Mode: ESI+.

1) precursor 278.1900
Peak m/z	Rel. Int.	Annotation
80.948	297
80.952	53
84.081	89	C5H10N+ loss of C15H14
91.054	367	C7H7+ benzyl/tropylium
105.070	305	C8H9+ loss of C12H15N
117.070	425	C9H9+ loss of C11H15N
191.086	121	C15H11+ loss of C5H13N
233.133	469	C18H17+ loss of C2H7N
278.191	1000	precursor
Result: [M+H]+ of Amitriptyline (C20H23N); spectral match. CN(C)CCC=C1c2ccccc2CCc2ccccc21. RT 4.3 min.

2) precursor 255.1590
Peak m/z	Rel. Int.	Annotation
84.960	43
109.101	141	C8H13+ loss of C6H10O4
137.096	48	C9H13O+ loss of C5H10O3
139.075	116	C8H11O2+ loss of C6H12O2
149.133	153	C11H17+ loss of C3H6O4
151.149	92	C11H19+ loss of C3H4O4
167.143	110	C11H19O+ loss of C3H4O3
195.138	1000	C12H19O2+ loss of C2H4O2
196.141	54
204.932	58
232.929	139
250.938	51
255.158	51	precursor
Result: C14H23O4+; most likely C14H22O4 as [M+H]+. No structure assigned. RT 4.8 min.

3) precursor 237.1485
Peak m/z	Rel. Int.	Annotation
85.095	57
109.065	108	C7H9O+ loss of C7H12O2
135.081	94	C9H11O+ loss of C5H10O2
137.096	62	C9H13O+ loss of C5H8O2
138.006	49
149.058	56
163.075	65	C10H11O2+ loss of C4H10O
163.149	88	C12H19+ loss of C2H2O3
173.132	72	C13H17+ loss of CH2O2 + H2O
191.143	1000	C13H19O+ loss of CH2O2
193.158	91	C13H21O+ loss of CO2
219.138	240	C14H19O2+ loss of H2O
227.988	62
237.149	362	precursor
Result: C14H21O3+; most likely C14H20O3 as [M+H]+. No structure assigned. RT 4.8 min.

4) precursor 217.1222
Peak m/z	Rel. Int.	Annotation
50.997	72
67.055	217	C5H7+ loss of C9H10O2
95.049	424	C6H7O+ loss of C8H10O
107.049	146	C7H7O+ loss of C7H10O
135.080	121	C9H11O+ loss of C5H6O
141.038	109
147.081	116	C10H11O+ loss of C4H6O
152.965	142
153.937	212
161.096	607	C11H13O+ loss of C3H4O
189.090	193	C12H13O2+ loss of C2H4
189.127	241	C13H17O+ loss of CO
217.123	1000	precursor
Result: The ion is C14H17O2+. RT 5.5 min.

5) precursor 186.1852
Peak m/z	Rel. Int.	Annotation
71.086	64	C5H11+ loss of C6H13NO
84.960	109
87.929	39
88.022	333
116.107	523	C6H14NO+ loss of C5H10
122.964	80
186.185	1000	precursor
Result: C11H24NO+; most likely C11H23NO as [M+H]+. No structure assigned. RT 5.6 min.
Structure candidates for C11H23NO [M+H]+, most likely first: CCC(C)CNC(=O)C(C)C(C)C (in silico), p=0.12; N-[(2S)-2-methylbutyl]hexanamide, CCCCCC(=O)NCC(C)CC, p=0.08; 3-methyl-N-(2-methylbutyl)pentanamide, CCC(C)CNC(=O)CC(C)CC, p=0.08; N-pentylhexanamide, CCCCCNC(=O)CCCCC, p=0.07; none of these, p=0.65

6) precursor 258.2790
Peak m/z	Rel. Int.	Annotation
58.066	592	C3H8N+
62.061	116	C2H8NO+ loss of C14H28
86.021	52
136.088	59
258.279	1000	precursor
Result: The ion is C16H36NO+. RT 8.6 min.

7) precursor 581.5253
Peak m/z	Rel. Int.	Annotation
279.279	295	C18H35N2+
280.263	862	C18H34NO+
281.295	258	C18H37N2+
282.279	1000	C18H36NO+
285.275	63
297.290	112	C18H37N2O+
299.305	239	C18H39N2O+
535.520	225	C34H67N2O2+ loss of CH2O2
Result: Tentative composition C35H69N2O4+. RT 9.6 min.

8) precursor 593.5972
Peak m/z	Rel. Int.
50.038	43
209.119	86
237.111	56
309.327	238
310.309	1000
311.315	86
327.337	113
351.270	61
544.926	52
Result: Not annotated. RT 10.4 min.

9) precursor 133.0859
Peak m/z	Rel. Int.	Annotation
89.002	286
89.060	1000	C4H9O2+ loss of C2H4O
98.007	182
117.959	60
Result: The ion is C6H13O3+. May be an in-source fragment. RT 11.7 min.

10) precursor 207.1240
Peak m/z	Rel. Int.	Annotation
83.061	214	C4H7N2+ loss of C6H8N2O
108.045	119	C6H6NO+ loss of C4H9N3
115.964	945
124.087	349	C6H10N3+ loss of C4H5NO
125.071	140	C6H9N2O+ loss of C4H6N2
133.975	232
148.087	516	C8H10N3+ loss of C2H5NO
149.071	501	C8H9N2O+ loss of C2H6N2
165.077	299	C7H9N4O+ loss of C3H6
165.102	155	C9H13N2O+ loss of CH2N2
165.114	1000	C8H13N4+ loss of C2H2O
166.098	739	C8H12N3O+ loss of C2H3N
190.098	381	C10H12N3O+ loss of NH3
207.124	403	precursor
Result: The ion is C10H15N4O+. RT 11.7 min.

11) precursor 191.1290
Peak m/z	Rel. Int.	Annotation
107.060	53	C6H7N2+ loss of C4H8N2
108.056	106	C5H6N3+ loss of C5H9N
109.076	62	C6H9N2+ loss of C4H6N2
133.076	160	C8H9N2+ loss of C2H6N2
144.979	39
148.087	124	C8H10N3+ loss of C2H5N
149.082	169	C7H9N4+ loss of C3H6
150.066	59
150.077	60
150.102	168	C8H12N3+ loss of C2H3N
174.066	51
174.078	35
174.103	120	C10H12N3+ loss of NH3
191.130	1000	precursor
Result: The ion is C10H15N4+. RT 11.9 min.

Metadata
MS platform: Q Exactive
Method: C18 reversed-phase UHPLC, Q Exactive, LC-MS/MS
Run type: blank
Data set: ONR - Primary - Standards
Keywords: metabolomics, ONR, SEED, Standards
